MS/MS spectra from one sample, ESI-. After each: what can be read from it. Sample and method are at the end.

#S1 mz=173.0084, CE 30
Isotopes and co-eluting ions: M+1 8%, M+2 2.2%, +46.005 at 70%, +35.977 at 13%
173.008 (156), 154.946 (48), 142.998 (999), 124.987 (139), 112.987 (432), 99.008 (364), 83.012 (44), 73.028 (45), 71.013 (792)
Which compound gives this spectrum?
Dehydroascorbic acid, C6H6O6, [M-H]-, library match (level 2). SMILES O=C1OC(C(O)CO)C(=O)C1=O. RT 6.7 min.
Peaks: 71.013 C3H3O2-; 73.028 C3H5O2- loss of C3O4; 83.012 C4H3O2- loss of C2H2O4; 99.008 C4H3O3- loss of C2H2O3; 112.987 C4HO4- from *C1OC(=O)C(=O)C1=O; 142.998 C5H3O5- loss of CH2O; 173.008 C6H5O6- (precursor)

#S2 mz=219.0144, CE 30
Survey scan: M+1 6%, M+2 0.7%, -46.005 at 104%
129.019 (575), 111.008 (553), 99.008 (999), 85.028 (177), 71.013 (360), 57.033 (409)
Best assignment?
The ion is C7H7O8-. (p = 0.99). RT 6.9 min.
Peaks: 57.033 C3H5O-; 71.013 C3H3O2-; 85.028 C4H5O2-; 99.008 C4H3O3-; 111.008 C5H3O3-; 129.019 C5H5O4- loss of C2H2O4

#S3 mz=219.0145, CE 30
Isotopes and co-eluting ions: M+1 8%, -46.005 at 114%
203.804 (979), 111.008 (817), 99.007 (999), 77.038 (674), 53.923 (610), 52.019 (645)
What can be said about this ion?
The ion is C7H7O8-. (p = 0.99). RT 6.8 min.
Peaks: 99.007 C4H3O3-; 111.008 C5H3O3-

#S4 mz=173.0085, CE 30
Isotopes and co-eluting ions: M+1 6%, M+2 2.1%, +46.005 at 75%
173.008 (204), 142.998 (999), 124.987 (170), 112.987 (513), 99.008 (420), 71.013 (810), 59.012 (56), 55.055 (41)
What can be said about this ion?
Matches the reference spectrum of Dehydroascorbic acid. Formula C6H6O6, ion [M-H]-, structure O=C1OC(C(O)CO)C(=O)C1=O. RT 6.9 min.
Peaks: 59.012 C2H3O2- acetate or sugar cross-ring ion; 71.013 C3H3O2-; 99.008 C4H3O3- loss of C2H2O3; 112.987 C4HO4- from *C1OC(=O)C(=O)C1=O; 142.998 C5H3O5- loss of CH2O; 173.008 C6H5O6- (precursor)

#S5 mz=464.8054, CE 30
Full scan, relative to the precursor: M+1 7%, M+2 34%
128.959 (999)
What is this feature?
No confident match or formula. RT 6.9 min.

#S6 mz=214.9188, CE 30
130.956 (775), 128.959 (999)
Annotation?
No confident match or formula. RT 6.9 min.

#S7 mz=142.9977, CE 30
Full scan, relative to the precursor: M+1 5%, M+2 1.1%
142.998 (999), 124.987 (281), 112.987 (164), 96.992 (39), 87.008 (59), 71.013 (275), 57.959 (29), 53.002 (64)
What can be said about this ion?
The ion is C5H3O5-. (p = 0.91). RT 7.0 min.
Peaks: 53.002 C3HO- loss of C2H2O4; 71.013 C3H3O2- loss of C2O3; 87.008 C3H3O3- loss of C2O2; 96.992 C4HO3- loss of CH2O2; 112.987 C4HO4- loss of CH2O; 142.998 C5H3O5- (precursor)

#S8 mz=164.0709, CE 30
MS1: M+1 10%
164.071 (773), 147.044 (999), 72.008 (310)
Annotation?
Phenylalanine, NC(Cc1ccccc1)C(=O)O; C9H11NO2, [M-H]-. No standard was run. (p = 0.97). RT 6.8 min.
Peaks: 72.008 C2H2NO2- loss of C7H8; 147.044 C9H7O2- loss of NH3; 164.071 C9H10NO2- (precursor)
Candidates for C9H11NO2 [M-H]-, with the chance of each: Phenylalanine, NC(Cc1ccccc1)C(=O)O (97%); other (3%)

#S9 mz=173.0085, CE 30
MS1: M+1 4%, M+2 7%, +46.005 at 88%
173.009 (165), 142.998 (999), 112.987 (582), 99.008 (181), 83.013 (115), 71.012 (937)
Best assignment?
Neutral formula C6H6O6 ([M-H]-); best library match Dehydroascorbic acid, SMILES O=C1OC(C(O)CO)C(=O)C1=O. RT 6.8 min.
Peaks: 71.012 C3H3O2-; 83.013 C4H3O2- loss of C2H2O4; 99.008 C4H3O3- loss of C2H2O3; 112.987 C4HO4- from *C1OC(=O)C(=O)C1=O; 142.998 C5H3O5- loss of CH2O; 173.009 C6H5O6- (precursor)

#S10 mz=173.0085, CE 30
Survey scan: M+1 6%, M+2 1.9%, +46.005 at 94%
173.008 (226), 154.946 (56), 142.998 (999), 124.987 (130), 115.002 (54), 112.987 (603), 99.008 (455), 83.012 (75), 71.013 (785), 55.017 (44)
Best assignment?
[M-H]-, C6H6O6, O=C1OC(C(O)CO)C(=O)C1=O, Dehydroascorbic acid [level 2]. RT 7.0 min.
Peaks: 55.017 C3H3O-; 71.013 C3H3O2-; 83.012 C4H3O2- loss of C2H2O4; 99.008 C4H3O3- loss of C2H2O3; 112.987 C4HO4- from *C1OC(=O)C(=O)C1=O; 115.002 C4H3O4- loss of C2H2O2; 142.998 C5H3O5- loss of CH2O; 173.008 C6H5O6- (precursor)

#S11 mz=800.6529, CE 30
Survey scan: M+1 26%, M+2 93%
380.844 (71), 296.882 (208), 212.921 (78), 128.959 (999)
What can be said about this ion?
No annotation. RT 6.9 min.

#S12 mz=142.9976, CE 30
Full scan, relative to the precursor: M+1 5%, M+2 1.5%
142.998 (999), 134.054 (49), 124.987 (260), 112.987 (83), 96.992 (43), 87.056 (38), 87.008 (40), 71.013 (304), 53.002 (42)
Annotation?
The ion is C5H3O5-. (p = 0.91). RT 6.7 min.
Peaks: 53.002 C3HO- loss of C2H2O4; 71.013 C3H3O2- loss of C2O3; 87.008 C3H3O3- loss of C2O2; 96.992 C4HO3- loss of CH2O2; 112.987 C4HO4- loss of CH2O; 142.998 C5H3O5- (precursor)

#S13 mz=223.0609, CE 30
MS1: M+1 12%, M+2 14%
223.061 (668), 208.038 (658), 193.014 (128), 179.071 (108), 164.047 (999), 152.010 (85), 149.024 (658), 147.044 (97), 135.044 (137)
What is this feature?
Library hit: Sinapic acid; C11H12O5; [M-H]-; COc1cc(C=CC(=O)O)cc(OC)c1O. RT 6.7 min.
Peaks: 135.044 C8H7O2- loss of C3H4O3; 149.024 C8H5O3- loss of C3H6O2; 164.047 C9H8O3-•; 179.071 C10H11O3- loss of CO2; 193.014 C9H5O5- loss of C2H6; 223.061 C11H11O5- (precursor)

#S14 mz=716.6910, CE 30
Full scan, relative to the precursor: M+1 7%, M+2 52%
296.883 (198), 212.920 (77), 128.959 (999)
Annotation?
No confident match or formula. RT 6.9 min.

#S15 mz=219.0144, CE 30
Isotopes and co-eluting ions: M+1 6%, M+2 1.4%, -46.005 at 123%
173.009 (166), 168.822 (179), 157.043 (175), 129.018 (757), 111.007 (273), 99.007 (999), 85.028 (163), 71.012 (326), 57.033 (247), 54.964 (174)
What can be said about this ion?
Best ion formula, uncertain: C7H7O8-. (p = 0.66). RT 6.7 min.
Peaks: 57.033 C3H5O-; 71.012 C3H3O2-; 85.028 C4H5O2-; 99.007 C4H3O3-; 111.007 C5H3O3-; 129.018 C5H5O4- loss of C2H2O4

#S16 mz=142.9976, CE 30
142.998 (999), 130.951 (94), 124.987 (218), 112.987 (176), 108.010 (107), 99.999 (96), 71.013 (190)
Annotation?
The ion is C5H3O5-. (p = 0.91). RT 6.9 min.
Peaks: 71.013 C3H3O2- loss of C2O3; 112.987 C4HO4- loss of CH2O; 142.998 C5H3O5- (precursor)

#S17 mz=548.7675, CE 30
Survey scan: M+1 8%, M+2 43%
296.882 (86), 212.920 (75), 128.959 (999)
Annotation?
Not annotated. RT 7.0 min.

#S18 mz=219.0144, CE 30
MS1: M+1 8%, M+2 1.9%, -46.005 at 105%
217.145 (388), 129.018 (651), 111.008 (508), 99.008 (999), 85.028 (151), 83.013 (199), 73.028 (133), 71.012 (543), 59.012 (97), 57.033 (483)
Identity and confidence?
The ion is C7H7O8-. (p = 0.99). RT 7.0 min.
Peaks: 57.033 C3H5O-; 59.012 C2H3O2-; 71.012 C3H3O2-; 73.028 C3H5O2-; 83.013 C4H3O2-; 85.028 C4H5O2-; 99.008 C4H3O3-; 111.008 C5H3O3-; 129.018 C5H5O4- loss of C2H2O4

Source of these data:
Source: Arabidopsis thaliana
Instrument: Thermo Q Exactive HF hybrid Orbitrap
Material: plant tissue
Method: HILIC amide, negative mode
Dataset: Arabidopsis Nit1 knockout metabolomics
